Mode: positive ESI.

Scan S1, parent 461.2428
{70.0657, 100} = C4H8N+
{101.0709, 5} = C4H9N2O+
{110.0711, 5} = C5H8N3+
{157.0970, 26} = C7H13N2O2+
{205.1006, 8}
{229.1545, 61} = C11H21N2O3+
ID: Ion formula C20H37N4O6S+; adduct and structure open. Class: Carboxylic acids and derivatives. Confidence 1.00. Elutes at 95 s.

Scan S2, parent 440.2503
{70.0657, 86} = C4H8N+
{121.8911, 4}
{130.0497, 13} = C5H8NO3+
{147.0764, 45} = C5H11N2O3+
{169.1331, 14} = C9H17N2O+
{197.1290, 6} = C10H17N2O2+
{215.2294, 4}
{227.1024, 10} = C10H15N2O4+
{244.1292, 100} = C10H18N3O4+
ID: Ion C20H34N5O6+, likely [M+H]+ of C20H33N5O6; structure open. Class: Polypeptides. Confidence 1.00. Elutes at 95 s.
Ranked candidates for C20H33N5O6 [M+H]+: CC(C)C(NC(=O)C1CCCN1)C(=O)N1CCCC1C(=O)NC(CCC(N)=O)C(=O)O (in silico): 22% | something else: 78%

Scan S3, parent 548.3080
{70.0657, 100} = C4H8N+
{72.0812, 7} = C4H10N+
{86.0968, 6} = C5H12N+
{136.0754, 22} = C8H10NO+
{183.1492, 47} = C10H19N2O+
{189.1228, 10} = C8H17N2O3+
{191.9774, 4}
{211.1445, 27} = C11H19N2O2+
{222.1149, 5}
{235.1437, 10} = C13H19N2O2+
{286.1771, 32} = C13H24N3O4+
ID: Ion formula C27H42N5O7+; adduct and structure open. Confidence 1.00. Elutes at 95 s.

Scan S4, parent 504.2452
{70.0658, 100} = C4H8N+
{130.0501, 9} = C5H8NO3+
{136.0757, 10} = C8H10NO+
{147.0764, 41} = C5H11N2O3+
{227.1014, 6}
{233.1283, 15} = C13H17N2O2+
{244.1291, 81} = C10H18N3O4+
ID: Ion formula C24H34N5O7+; adduct and structure open. Confidence 1.00. Elutes at 96 s.

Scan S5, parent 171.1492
{55.0550, 9} = C4H7+
{72.0450, 92} = C3H6NO+ (C6H13N lost)
{72.0814, 52} = C4H10N+ (C5H9NO lost)
{83.0861, 23} = C6H11+ (C3H8N2O lost)
{86.0969, 13} = C5H12N+ (C4H7NO lost)
{89.0714, 100} = C3H9N2O+ (C6H10 lost)
{100.1124, 6} = C6H14N+ (C3H5NO lost)
{143.1180, 7} = C7H15N2O+ (C2H4 lost)
{171.1492, 83} = C9H19N2O+ (precursor)
ID: Ion C9H19N2O+, likely [M+H]+ of C9H18N2O; structure open. Confidence 0.97. Elutes at 96 s.

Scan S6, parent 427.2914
{70.0657, 100} = C4H8N+
{72.0813, 21} = C4H10N+
{86.0969, 16} = C5H12N+
{185.1649, 12} = C10H21N2O+
{215.1389, 92} = C10H19N2O3+
ID: Ion C21H39N4O5+, likely [M+H]+ of C21H38N4O5; structure open. Class: Polypeptides. Confidence 1.00. Elutes at 96 s.
Ranked candidates for C21H38N4O5 [M+H]+: CC(C)CC(NC(=O)C(N)C(C)C)C(=O)N1CCCC1C(=O)NC(C(=O)O)C(C)C: 15% | CCC(C)C(NC(=O)C(N)C(C)C)C(=O)N1CCCC1C(=O)NC(C(=O)O)C(C)C (in silico): 7% | something else: 78%

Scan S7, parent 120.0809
{56.0500, 3} = C3H6N+ (C5H4 lost)
{74.0606, 3}
{78.9503, 7}
{91.0546, 7} = C7H7+ (CH3N lost)
{92.0496, 3} = C6H6N+ (C2H4 lost)
{92.0580, 13}
{93.0704, 11} = C7H9+ (HCN lost)
{103.0546, 46} = C8H7+ (NH3 lost)
{114.9709, 21}
{120.0809, 100} = C8H10N+ (precursor)
ID: Ion formula C8H10N+; adduct and structure open. Confidence 1.00. Elutes at 96 s.

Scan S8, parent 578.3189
{70.0657, 100} = C4H8N+
{86.0970, 15} = C5H12N+
{110.0713, 10} = C5H8N3+
{127.0863, 11} = C6H11N2O+
{136.0754, 23} = C8H10NO+
{160.7998, 5}
{175.0906, 9}
{183.1491, 56} = C10H19N2O+
{201.1236, 6} = C9H17N2O3+
{211.1434, 34} = C9H17N5O+•
{235.1436, 9} = C13H19N2O2+
{316.1866, 24} = C14H26N3O5+
ID: Ion C28H44N5O8+, likely [M+H]+ of C28H43N5O8; structure open. Confidence 0.98. Elutes at 97 s.

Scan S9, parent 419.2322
{56.0502, 9} = C3H6N+
{57.0706, 9} = C4H9+
{71.0861, 21} = C5H11+
{72.0814, 5} = C4H10N+
{85.1016, 9} = C6H13+
{86.0969, 42} = C5H12N+
{104.0532, 41} = C4H10NS+
{118.0864, 6} = C5H12NO2+
{129.1023, 9} = C6H13N2O+
{149.0233, 14} = C8H5O3+
{169.1332, 4} = C9H17N2O+
{172.1154, 63} = C9H18NS+
{175.1077, 10} = C7H15N2O3+
{217.1369, 100} = C10H21N2OS+
{245.1317, 11} = C11H21N2O2S+
ID: Ion C18H35N4O5S+, likely [M+H]+ of C18H34N4O5S; structure open. Class: Polypeptides. Confidence 0.99. Elutes at 98 s.
Ranked candidates for C18H34N4O5S [M+H]+: CSCCC(N)C(=O)NC(CC(C)C)C(=O)NCC(=O)NC(C(=O)O)C(C)C (in silico): 7% | CCC(C)C(NC(=O)C(N)CCSC)C(=O)NCC(=O)NC(C(=O)O)C(C)C (in silico): 5% | something else: 88%

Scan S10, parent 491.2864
{70.0657, 100} = C4H8N+
{72.0813, 9} = C4H10N+
{86.0970, 12} = C5H12N+
{185.1646, 5} = C10H21N2O+
{218.2555, 11}
{263.1382, 7}
{279.1338, 38} = C14H19N2O4+
ID: Ion C25H39N4O6+, likely [M+H]+ of C25H38N4O6; structure open. Confidence 0.97. Elutes at 98 s.

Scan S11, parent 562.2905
{56.0501, 8} = C3H6N+
{70.0657, 100} = C4H8N+
{74.0606, 4} = C3H8NO+
{104.0532, 34} = C4H10NS+
{130.0862, 5} = C6H12NO2+
{175.1073, 6} = C7H15N2O3+
{183.1496, 9} = C10H19N2O+
{185.0920, 17} = C8H13N2O3+
{203.1025, 10} = C8H15N2O4+
{211.1445, 4} = C11H19N2O2+
{229.1546, 84} = C11H21N2O3+
{360.1938, 5}
ID: Ion C24H44N5O8S+, likely [M+H]+ of C24H43N5O8S; structure open. Confidence 0.96. Elutes at 99 s.
Ranked candidates for C24H43N5O8S [M+H]+: CSCCC(NC(=O)C(NC(=O)C(N)C(C)O)C(C)O)C(=O)N1CCCC1C(=O)NC(CC(C)C)C(=O)O (in silico): 7% | CCC(C)C(NC(=O)C1CCCN1C(=O)C(CCSC)NC(=O)C(NC(=O)C(N)C(C)O)C(C)O)C(=O)O (in silico): 5% | something else: 88%

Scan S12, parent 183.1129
{69.0705, 4} = C5H9+
{70.0658, 13} = C4H8N+
{84.0813, 6} = C5H10N+ (C4H5NO2 lost)
{86.0969, 29} = C5H12N+ (C4H3NO2 lost)
{98.0968, 13} = C6H12N+ (C3H3NO2 lost)
{99.0555, 12} = C4H7N2O+ (C5H8O lost)
{127.1231, 56} = C7H15N2+ (C2O2 lost)
{138.1275, 7}
{155.1179, 100} = C8H15N2O+ (CO lost)
{183.1128, 7} = C9H15N2O2+ (precursor)
ID: Ion formula C9H15N2O2+; adduct and structure open. Confidence 0.97. Elutes at 100 s.
Ranked candidates for C9H14N2O2 [M+H]+: Cyclo(dehydroala-Leu), C=C1NC(=O)C(CC(C)C)NC1=O: 22% | Cyclo-(dehydroAla-Ile), C=C1NC(=O)C(C(C)CC)NC1=O: 4% | something else: 74%

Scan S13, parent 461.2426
{70.0657, 100} = C4H8N+
{101.0712, 5} = C4H9N2O+
{110.0715, 5} = C5H8N3+
{157.0971, 25} = C7H13N2O2+
{205.1009, 8}
{229.1546, 61} = C11H21N2O3+
ID: Ion formula C20H37N4O6S+; adduct and structure open. Class: Carboxylic acids and derivatives. Confidence 1.00. Elutes at 100 s.

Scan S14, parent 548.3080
{70.0657, 100} = C4H8N+
{72.0811, 8} = C4H10N+
{86.0966, 7} = C5H12N+
{136.0757, 25} = C8H10NO+
{183.1493, 41} = C10H19N2O+
{189.1226, 8}
{211.1440, 23} = C11H19N2O2+
{218.7894, 26}
{235.1430, 8}
{286.1761, 31} = C13H24N3O4+
{303.3124, 4}
ID: Ion C27H42N5O7+, likely [M+H]+ of C27H41N5O7; structure open. Confidence 0.98. Elutes at 101 s.
Ranked candidates for C27H41N5O7 [M+H]+: CC(C)CC(NC(=O)C1CCCN1C(=O)C(NC(=O)C(N)Cc1ccc(O)cc1)C(C)C)C(=O)NCC(=O)O (in silico): 7% | CCC(C)C(NC(=O)C1CCCN1C(=O)C(NC(=O)C(N)Cc1ccc(O)cc1)C(C)C)C(=O)NCC(=O)O (in silico): 4% | something else: 89%

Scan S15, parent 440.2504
{70.0657, 99} = C4H8N+
{72.0816, 5} = C4H10N+
{130.0497, 9} = C5H8NO3+
{147.0764, 47} = C5H11N2O3+
{169.1338, 15} = C9H17N2O+
{197.1281, 6} = C10H17N2O2+
{227.1024, 9} = C10H15N2O4+
{244.1291, 100} = C10H18N3O4+
ID: Ion C20H34N5O6+, likely [M+H]+ of C20H33N5O6; structure open. Confidence 1.00. Elutes at 101 s.
Ranked candidates for C20H33N5O6 [M+H]+: CC(C)C(NC(=O)C1CCCN1)C(=O)N1CCCC1C(=O)NC(CCC(N)=O)C(=O)O (in silico): 22% | something else: 78%

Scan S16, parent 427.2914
{70.0657, 100} = C4H8N+
{72.0813, 20} = C4H10N+
{86.0969, 18} = C5H12N+
{169.1334, 4} = C9H17N2O+
{185.1652, 13} = C10H21N2O+
{215.1389, 90} = C10H19N2O3+
ID: Ion C21H39N4O5+, likely [M+H]+ of C21H38N4O5; structure open. Class: Polypeptides. Confidence 1.00. Elutes at 102 s.
Ranked candidates for C21H38N4O5 [M+H]+: CC(C)CC(NC(=O)C(N)C(C)C)C(=O)N1CCCC1C(=O)NC(C(=O)O)C(C)C: 15% | CCC(C)C(NC(=O)C(N)C(C)C)C(=O)N1CCCC1C(=O)NC(C(=O)O)C(C)C (in silico): 7% | something else: 78%

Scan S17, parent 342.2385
{70.0657, 100} = C4H8N+
{86.0969, 24} = C5H12N+
{183.1493, 19} = C10H19N2O+
{211.1439, 7} = C11H19N2O2+
{217.9244, 10}
{229.1547, 69} = C11H21N2O3+
ID: [M+H]+, C17H31N3O4, CCC(C)C(N)C(=O)N1CCCC1C(=O)NC(C(=O)O)C(C)CC, diprotin A [level 2] Regioisomers cannot be ruled out by MS2. Elutes at 103 s.

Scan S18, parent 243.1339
{84.0449, 72} = C4H6NO+
{86.0969, 100} = C5H12N+
{129.0662, 5} = C5H9N2O2+
{132.1020, 47} = C6H14NO2+
{141.0661, 4} = C6H9N2O2+
{160.1121, 4}
{187.1230, 15}
{197.1284, 25} = C10H17N2O2+ (CH2O2 lost)
{215.1178, 6}
ID: Ion formula C11H19N2O4+; adduct and structure open. Confidence 1.00. Elutes at 103 s.

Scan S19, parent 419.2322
{56.0502, 10} = C3H6N+
{57.0706, 13} = C4H9+
{70.0658, 6} = C4H8N+
{71.0862, 30} = C5H11+
{72.0814, 12} = C4H10N+
{85.1016, 10} = C6H13+
{86.0969, 47} = C5H12N+
{104.0532, 45} = C4H10NS+
{118.0860, 5} = C5H12NO2+
{129.1026, 9} = C6H13N2O+
{143.1178, 4} = C7H15N2O+
{149.0233, 21} = C8H5O3+
{171.1120, 5}
{172.1154, 65} = C9H18NS+
{175.1076, 9} = C7H15N2O3+
{217.1369, 100} = C10H21N2OS+
{245.1315, 11} = C11H21N2O2S+
{306.1052, 4}
ID: Ion C18H35N4O5S+, likely [M+H]+ of C18H34N4O5S; structure open. Class: Polypeptides. Confidence 0.98. Elutes at 103 s.
Ranked candidates for C18H34N4O5S [M+H]+: CSCCC(N)C(=O)NC(CC(C)C)C(=O)NCC(=O)NC(C(=O)O)C(C)C (in silico): 7% | CCC(C)C(NC(=O)C(N)CCSC)C(=O)NCC(=O)NC(C(=O)O)C(C)C (in silico): 5% | something else: 88%

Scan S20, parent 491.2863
{70.0658, 100} = C4H8N+
{72.0813, 9} = C4H10N+
{86.0969, 7} = C5H12N+
{136.0756, 11} = C8H10NO+
{229.1547, 28} = C11H21N2O3+
{263.1387, 6} = C14H19N2O3+
{279.1339, 19} = C14H19N2O4+
ID: Ion C25H39N4O6+, likely [M+H]+ of C25H38N4O6; structure open. Class: Polypeptides. Confidence 0.99. Elutes at 103 s.
Ranked candidates for C25H38N4O6 [M+H]+: CC(C)CC(NC(=O)C(N)C(C)C)C(=O)N1CCCC1C(=O)NC(Cc1ccc(O)cc1)C(=O)O (in silico): 7% | CCC(C)C(NC(=O)C(N)C(C)C)C(=O)N1CCCC1C(=O)NC(Cc1ccc(O)cc1)C(=O)O (in silico): 5% | something else: 88%

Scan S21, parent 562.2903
{56.0502, 10} = C3H6N+
{70.0657, 100} = C4H8N+
{74.0606, 5} = C3H8NO+
{104.0532, 35} = C4H10NS+
{130.0864, 7} = C6H12NO2+
{141.0658, 5} = C6H9N2O2+
{175.1077, 7} = C7H15N2O3+
{185.0920, 17} = C8H13N2O3+
{203.1025, 7} = C8H15N2O4+
{229.1546, 81} = C11H21N2O3+
{360.1949, 4} = C16H30N3O4S+
ID: Ion C24H44N5O8S+, likely [M+H]+ of C24H43N5O8S; structure open. Confidence 0.96. Elutes at 104 s.
Ranked candidates for C24H43N5O8S [M+H]+: CSCCC(NC(=O)C(NC(=O)C(N)C(C)O)C(C)O)C(=O)N1CCCC1C(=O)NC(CC(C)C)C(=O)O (in silico): 7% | CCC(C)C(NC(=O)C1CCCN1C(=O)C(CCSC)NC(=O)C(NC(=O)C(N)C(C)O)C(C)O)C(=O)O (in silico): 5% | something else: 88%

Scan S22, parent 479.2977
{70.0657, 50} = C4H8N+
{86.0967, 18} = C5H12N+
{110.0716, 98} = C5H8N3+
{138.0658, 16} = C6H8N3O+
{166.0616, 7} = C7H8N3O2+
{178.1339, 45} = C10H16N3+
{183.1490, 6} = C10H19N2O+
{206.1282, 7}
{223.1554, 100} = C11H19N4O+
{229.1548, 28} = C11H21N2O3+
{235.0569, 5} = C8H7N6O3+
{251.1502, 76} = C12H19N4O2+
{303.3269, 5}
{405.2583, 4}
ID: Ion C23H39N6O5+, likely [M+H]+ of C23H38N6O5; structure open. Confidence 0.98. Elutes at 105 s.
Ranked candidates for C23H38N6O5 [M+H]+: CC(C)CC(NC(=O)C1CCCN1C(=O)C(CC(C)C)NC(=O)C(N)Cc1cnc[nH]1)C(=O)O (in silico): 8% | CCC(C)C(NC(=O)C1CCCN1C(=O)C(NC(=O)C(N)Cc1cnc[nH]1)C(C)CC)C(=O)O (in silico): 3% | CCC(C)C(NC(=O)C1CCCN1C(=O)C(CC(C)C)NC(=O)C(N)Cc1cnc[nH]1)C(=O)O (in silico): 3% | CCC(C)C(NC(=O)C(N)Cc1cnc[nH]1)C(=O)N1CCCC1C(=O)NC(CC(C)C)C(=O)O (in silico): 3% | something else: 83%

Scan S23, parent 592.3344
{70.0657, 100} = C4H8N+
{81.9274, 4}
{86.0968, 18} = C5H12N+
{110.0719, 4} = C5H8N3+
{136.0754, 19} = C8H10NO+
{183.1492, 62} = C10H19N2O+
{211.1440, 35} = C11H19N2O2+
{235.1438, 9} = C13H19N2O2+
{292.9223, 4}
{312.1889, 6} = C10H26N5O6+
{316.1865, 5} = C14H26N3O5+
{330.2003, 11}
ID: Ion C29H46N5O8+, likely [M+H]+ of C29H45N5O8; structure open. Class: Polypeptides. Confidence 0.99. Elutes at 106 s.
Ranked candidates for C29H45N5O8 [M+H]+: Gluten exorphin C, CCC(C)C(NC(=O)C1CCCN1C(=O)C(N)Cc1ccc(O)cc1)C(=O)NC(CO)C(=O)NC(CC(C)C)C(=O)O: 14% | CCC(C)C(NC(=O)C1CCCN1C(=O)C(NC(=O)C(N)Cc1ccc(O)cc1)C(C)C)C(=O)NC(C(=O)O)C(C)O (in silico): 3% | something else: 83%

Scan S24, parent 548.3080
{70.0658, 100} = C4H8N+
{72.0814, 7} = C4H10N+
{86.0968, 8} = C5H12N+
{136.0758, 22} = C8H10NO+
{183.1493, 35} = C10H19N2O+
{189.1232, 8} = C8H17N2O3+
{211.1442, 21} = C11H19N2O2+
{233.1290, 6} = C13H17N2O2+
{235.1440, 7} = C13H19N2O2+
{286.1761, 29} = C13H24N3O4+
ID: Ion C27H42N5O7+, likely [M+H]+ of C27H41N5O7; structure open. Confidence 0.99. Elutes at 106 s.
Ranked candidates for C27H41N5O7 [M+H]+: CC(C)CC(NC(=O)C1CCCN1C(=O)C(NC(=O)C(N)Cc1ccc(O)cc1)C(C)C)C(=O)NCC(=O)O (in silico): 7% | CCC(C)C(NC(=O)C1CCCN1C(=O)C(NC(=O)C(N)Cc1ccc(O)cc1)C(C)C)C(=O)NCC(=O)O (in silico): 4% | something else: 89%

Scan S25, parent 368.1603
{70.0658, 33}
{72.0813, 6}
{86.0969, 12}
{91.0545, 8}
{110.0712, 8}
{119.0487, 6} = C8H7O+
{130.0653, 32} = C9H8N+
{132.0810, 22} = C9H10N+
{136.0757, 100} = C8H10NO+
{144.0806, 25} = C10H10N+
{146.0601, 9} = C9H8NO+
{159.0917, 92} = C10H11N2+
{162.0543, 11} = C9H8NO2+
{170.0598, 18} = C11H8NO+
{188.0704, 42} = C11H10NO2+
{205.0969, 15}
{303.3401, 6}
{351.1326, 14}
ID: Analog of Trp-Phe (NC(Cc1c[nH]c2ccccc12)C(=O)NC(Cc1ccccc1)C(=O)O); mass difference +15.9949, +O. 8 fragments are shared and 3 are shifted. Formula C20H21N3O4, [M+H]+. The formula is firmer than the structure. Elutes at 106 s.

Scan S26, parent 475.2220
{56.0503, 6} = C3H6N+
{70.0657, 100} = C4H8N+
{171.0764, 16} = C7H11N2O3+
{219.0796, 7} = C8H15N2O3S+
{229.1547, 58} = C11H21N2O3+
ID: Ion formula C20H35N4O7S+; adduct and structure open. Confidence 1.00. Elutes at 106 s.

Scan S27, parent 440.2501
{70.0657, 100} = C4H8N+
{130.0504, 8} = C5H8NO3+
{147.0765, 45} = C5H11N2O3+
{169.1335, 16} = C9H17N2O+
{197.1279, 4} = C10H17N2O2+
{227.1026, 8} = C10H15N2O4+
{244.1290, 94} = C10H18N3O4+
ID: Ion C20H34N5O6+, likely [M+H]+ of C20H33N5O6; structure open. Confidence 1.00. Elutes at 107 s.
Ranked candidates for C20H33N5O6 [M+H]+: CC(C)C(NC(=O)C1CCCN1)C(=O)N1CCCC1C(=O)NC(CCC(N)=O)C(=O)O (in silico): 22% | something else: 78%

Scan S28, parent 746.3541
{70.0658, 100} = C4H8N+
{84.0811, 10} = C5H10N+
{129.1018, 14} = C6H13N2O+
{130.0859, 5} = C6H12NO2+
{147.1122, 12} = C6H15N2O2+
{167.0813, 10} = C8H11N2O2+
{195.0763, 9} = C9H11N2O3+
{217.1334, 41} = C13H17N2O+
{218.1968, 33}
{226.1547, 11} = C11H20N3O2+
{244.1653, 37} = C11H22N3O3+
{259.0741, 10}
{682.3571, 19} = C34H48N7O8+ (CH4OS lost)
{746.3453, 8}
ID: Ion C35H52N7O9S+, likely [M+H]+ of C35H51N7O9S; structure open. Confidence 0.96. Elutes at 108 s.
Ranked candidates for C35H51N7O9S [M+H]+: CS(=O)CCC(NC(=O)C1CCC(=O)N1)C(=O)N1CCCC1C(=O)NC(Cc1ccccc1)C(=O)N1CCCC1C(=O)NC(CCCCN)C(=O)O (in silico): 20% | something else: 80%

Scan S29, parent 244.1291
{70.0657, 100} = C4H8N+
{84.0814, 5} = C5H10N+
{86.0968, 5} = C5H12N+
{129.1030, 5} = C6H13N2O+
{130.0500, 15} = C5H8NO3+
{147.0764, 28} = C5H11N2O3+ (C5H7NO lost)
{218.9849, 9}
{244.1294, 11} = C10H18N3O4+ (precursor)
ID: Ion formula C10H18N3O4+; adduct and structure open. Class: Carboxylic acids and derivatives. Confidence 1.00. Elutes at 109 s.

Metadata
Listed for the study as a whole: Botrytis cinerea, Bacillus subtilis
Instrument: Q Exactive HF
Sample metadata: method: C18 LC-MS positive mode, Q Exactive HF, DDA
Study: Botrytis-Bacillus - Interaction
Tags: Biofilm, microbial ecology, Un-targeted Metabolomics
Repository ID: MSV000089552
